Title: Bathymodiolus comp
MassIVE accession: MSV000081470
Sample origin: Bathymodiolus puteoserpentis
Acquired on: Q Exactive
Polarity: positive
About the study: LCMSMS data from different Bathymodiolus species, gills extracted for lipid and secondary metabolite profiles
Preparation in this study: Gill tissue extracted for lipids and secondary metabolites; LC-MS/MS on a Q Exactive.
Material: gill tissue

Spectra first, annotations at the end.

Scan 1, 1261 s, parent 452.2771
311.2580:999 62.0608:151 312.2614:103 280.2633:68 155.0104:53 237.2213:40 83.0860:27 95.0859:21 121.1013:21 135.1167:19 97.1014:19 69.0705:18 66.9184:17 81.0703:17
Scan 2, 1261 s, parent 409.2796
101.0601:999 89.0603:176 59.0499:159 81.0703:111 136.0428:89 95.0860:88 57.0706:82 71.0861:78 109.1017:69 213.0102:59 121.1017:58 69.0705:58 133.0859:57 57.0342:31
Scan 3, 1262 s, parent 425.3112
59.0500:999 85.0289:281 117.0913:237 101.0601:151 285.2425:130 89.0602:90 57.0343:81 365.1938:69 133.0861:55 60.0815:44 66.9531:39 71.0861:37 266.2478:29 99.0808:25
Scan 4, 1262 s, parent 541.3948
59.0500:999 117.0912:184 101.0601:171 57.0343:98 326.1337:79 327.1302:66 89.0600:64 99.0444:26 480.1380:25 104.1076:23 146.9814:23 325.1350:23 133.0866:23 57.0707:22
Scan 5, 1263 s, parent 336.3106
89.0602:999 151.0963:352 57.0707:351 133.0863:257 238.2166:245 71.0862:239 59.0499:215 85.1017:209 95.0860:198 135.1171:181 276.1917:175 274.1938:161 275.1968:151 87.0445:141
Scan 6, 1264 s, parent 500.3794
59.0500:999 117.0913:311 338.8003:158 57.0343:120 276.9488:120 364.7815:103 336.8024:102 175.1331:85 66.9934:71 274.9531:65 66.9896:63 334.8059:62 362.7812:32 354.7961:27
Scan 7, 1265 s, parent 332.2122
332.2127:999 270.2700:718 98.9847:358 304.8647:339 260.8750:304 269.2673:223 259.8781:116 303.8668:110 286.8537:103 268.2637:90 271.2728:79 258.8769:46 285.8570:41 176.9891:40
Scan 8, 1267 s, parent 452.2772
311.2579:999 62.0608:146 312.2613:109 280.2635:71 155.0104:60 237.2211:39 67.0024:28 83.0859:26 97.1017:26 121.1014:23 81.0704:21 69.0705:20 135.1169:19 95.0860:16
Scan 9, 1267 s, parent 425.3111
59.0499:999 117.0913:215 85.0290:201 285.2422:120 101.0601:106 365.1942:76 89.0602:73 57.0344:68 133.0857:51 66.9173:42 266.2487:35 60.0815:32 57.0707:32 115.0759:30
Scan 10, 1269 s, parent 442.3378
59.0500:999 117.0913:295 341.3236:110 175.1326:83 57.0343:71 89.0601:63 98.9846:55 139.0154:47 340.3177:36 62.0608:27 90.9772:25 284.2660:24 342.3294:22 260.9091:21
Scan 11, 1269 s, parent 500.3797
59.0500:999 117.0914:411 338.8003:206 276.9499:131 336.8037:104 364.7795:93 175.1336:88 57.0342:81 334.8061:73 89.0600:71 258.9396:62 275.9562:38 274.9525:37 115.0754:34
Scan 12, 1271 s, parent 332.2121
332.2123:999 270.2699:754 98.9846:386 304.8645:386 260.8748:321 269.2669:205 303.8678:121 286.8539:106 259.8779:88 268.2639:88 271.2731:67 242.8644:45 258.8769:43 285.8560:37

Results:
1 (452.2771): lysophosphatidylethanolamine; LPE 16:1; C21H42NO7P; [M+H]+.
2 (409.2796): Likely formula C20H40O8 ([M+H]+, ion C20H41O8+). Likely class: Carboxylic acids and derivatives.
3 (425.3112): [M+H]+ of C21H44O8: PPG (7), CC(O)COC(C)COC(C)COC(C)COC(C)COC(C)COC(C)CO, or an isomer much like it. Likely class: Organooxygen compounds.
Possible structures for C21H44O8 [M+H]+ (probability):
0.36 PPG (7), CC(O)COC(C)COC(C)COC(C)COC(C)COC(C)COC(C)CO
0.03 CC(O)COCC(C)OCC(C)OCC(C)OCC(C)OCC(C)OCC(C)O
0.61 none of these
4 (541.3948): [M+H]+ of C27H56O10: PPG (9), CC(O)COC(C)COC(C)COC(C)COC(C)COC(C)COC(C)COC(C)COC(C)CO, or an isomer much like it. Likely class: Organooxygen compounds.
Possible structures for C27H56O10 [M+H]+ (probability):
0.46 PPG (9), CC(O)COC(C)COC(C)COC(C)COC(C)COC(C)COC(C)COC(C)COC(C)CO
0.54 none of these
5 (336.3106): Ion formula C18H42NO4+; adduct and structure open. Likely class: Organooxygen compounds. (p = 0.90)
6 (500.3794): Peaks explained: 117.0913 C6H13O2+, 59.0500 C3H7O+, 57.0343 C3H5O+. [M+NH4]+ of C24H50O9: PPG (8), CC(O)COC(C)COC(C)COC(C)COC(C)COC(C)COC(C)COC(C)CO, or an isomer much like it. Likely class: Organooxygen compounds. (p = 0.97).
Possible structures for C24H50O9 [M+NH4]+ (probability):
0.40 PPG (8), CC(O)COC(C)COC(C)COC(C)COC(C)COC(C)COC(C)COC(C)CO
0.10 CC(O)COC(C)COC(C)COC(C)COCC(C)OCC(C)OCC(C)OCC(C)O
0.50 none of these
7 (332.2122): No confident match or formula.
8 (452.2772): Fragments are those of a lysophosphatidylethanolamine. Mass fits LPE 16:1, C21H42NO7P, as [M+H]+. Double-bond position and branching are not determined.
9 (425.3111): [M+H]+ of C21H44O8: PPG (7), CC(O)COC(C)COC(C)COC(C)COC(C)COC(C)COC(C)CO, or an isomer much like it. Likely class: Organooxygen compounds.
Possible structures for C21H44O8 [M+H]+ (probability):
0.36 PPG (7), CC(O)COC(C)COC(C)COC(C)COC(C)COC(C)COC(C)CO
0.03 CC(O)COCC(C)OCC(C)OCC(C)OCC(C)OCC(C)OCC(C)O
0.61 none of these
10 (442.3378): [M+NH4]+ of C21H44O8: PPG (7), CC(O)COC(C)COC(C)COC(C)COC(C)COC(C)COC(C)CO, or an isomer much like it. Likely class: Organooxygen compounds.
Possible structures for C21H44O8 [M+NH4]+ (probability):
0.33 PPG (7), CC(O)COC(C)COC(C)COC(C)COC(C)COC(C)COC(C)CO
0.06 CC(O)COCC(C)OCC(C)OCC(C)OCC(C)OCC(C)OCC(C)O
0.61 none of these
11 (500.3797): [M+NH4]+ of C24H50O9: PPG (8), CC(O)COC(C)COC(C)COC(C)COC(C)COC(C)COC(C)COC(C)CO, or an isomer much like it. Likely class: Organooxygen compounds.
Possible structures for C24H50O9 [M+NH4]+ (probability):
0.40 PPG (8), CC(O)COC(C)COC(C)COC(C)COC(C)COC(C)COC(C)COC(C)CO
0.10 CC(O)COC(C)COC(C)COC(C)COCC(C)OCC(C)OCC(C)OCC(C)O
0.50 none of these
12 (332.2121): Unassigned.
